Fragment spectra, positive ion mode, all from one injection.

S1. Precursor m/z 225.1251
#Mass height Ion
53.0382 0.446 C4H5+
55.0176 0.253 C3H3O+
55.0539 0.032
72.0800 0.617 C4H10N+
81.0330 0.875 C5H5O+
91.0168 0.022
98.0597 0.039
107.0123 0.121
109.0277 1.000 C6H5O2+
137.0231 0.729 C7H5O3+ loss of C4H12N2
Assignment: Likely formula C11H16N2O3 ([M+H]+, ion C11H17N2O3+). Likely class: Benzene and substituted derivatives. Estimated probability 0.99. RT = 81 s.
Ranked candidates for C11H16N2O3 [M+H]+: N-(4-aminobutyl)-2,5-dihydroxybenzamide, NCCCCNC(=O)c1cc(O)ccc1O, p=0.17 | Aminochelin, NCCCCNC(=O)c1cccc(O)c1O, p=0.13 | N-(1-aminobutyl)-2,3-dihydroxybenzamide, CCCC(N)NC(=O)c1cccc(O)c1O, p=0.03 | not listed, p=0.67

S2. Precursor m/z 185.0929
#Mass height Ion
41.0385 0.038
42.0334 0.110 C2H4N+
43.0532 0.039
55.0536 0.061 C4H7+
60.0442 0.312 C2H6NO+
70.0286 0.025
70.0648 1.000 C4H8N+
82.0645 0.021
98.0597 0.056 C5H8NO+ loss of C3H5NO2
Assignment: Likely formula C8H12N2O3 ([M+H]+, ion C8H13N2O3+). Likely class: Carboxylic acids and derivatives. Estimated probability 0.97. RT = 81 s

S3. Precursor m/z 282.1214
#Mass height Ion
41.0376 0.059 C3H5+
43.0172 0.051 C2H3O+
45.0326 0.082 C2H5O+
55.0177 0.110 C3H3O+
57.0327 0.105 C3H5O+
61.0282 0.057 C2H5O2+
69.0336 0.132 C4H5O+
72.0800 0.142 C4H10N+
75.0433 0.039
84.0808 0.079 C5H10N+
85.0262 0.046
94.0398 0.163 C4H4N3+
96.0540 0.038
106.0401 0.045 C5H4N3+
108.0424 0.045
109.0279 0.146 C6H5O2+
119.0345 0.212
123.0653 0.125
135.0528 0.038
136.0618 1.000 C5H6N5+
137.0229 0.379 C7H5O3+
150.0773 0.922 C6H8N5+
Assignment: Composition C11H16N5O4+; not identified further. Likely class: Purine nucleosides. Estimated probability 1.00. RT = 82 s

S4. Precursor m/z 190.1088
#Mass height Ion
58.0650 0.033
60.0441 0.070 C2H6NO+
84.0805 0.173 C5H10N+
85.0641 0.178 C5H9O+
86.0593 0.024
90.0542 0.025
102.0904 0.310 C5H12NO+ loss of C3H4O3
112.0755 0.028
131.0690 0.040 C6H11O3+ loss of C2H5NO
144.1020 1.000 C7H14NO2+ loss of CH2O2
148.0968 0.188 C6H14NO3+ loss of C2H2O
190.1064 0.058 C8H16NO4+ precursor
Assignment: Composition C8H16NO4+; not identified further. Estimated probability 1.00. RT = 83 s

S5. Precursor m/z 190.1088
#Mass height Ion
41.0382 0.861 C3H5+
42.0333 0.118 C2H4N+
43.0170 0.924 C2H3O+
44.9960 0.065 CHO2+
51.0217 0.035
55.0173 0.042 C3H3O+
55.0404 0.085
55.0534 0.187 C4H7+
56.0493 0.433 C3H6N+
57.0333 0.327 C3H5O+
57.0692 1.000 C4H9+
60.0439 0.073 C2H6NO+
67.0536 0.583 C5H7+
68.0500 0.076 C4H6N+
70.0654 0.075 C4H8N+
71.0125 0.138 C3H3O2+
71.0480 0.074 C4H7O+
79.0536 0.072 C6H7+
84.0444 0.083 C4H6NO+
84.0804 0.252 C5H10N+
85.0639 0.385 C5H9O+
94.0641 0.056 C6H8N+ loss of C2H8O4
Assignment: Composition C8H16NO4+; not identified further. Estimated probability 0.98. RT = 83 s

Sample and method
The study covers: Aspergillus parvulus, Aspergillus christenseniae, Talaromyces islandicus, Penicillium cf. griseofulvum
Instrument: 6545 Q-TOF LC/MS
Data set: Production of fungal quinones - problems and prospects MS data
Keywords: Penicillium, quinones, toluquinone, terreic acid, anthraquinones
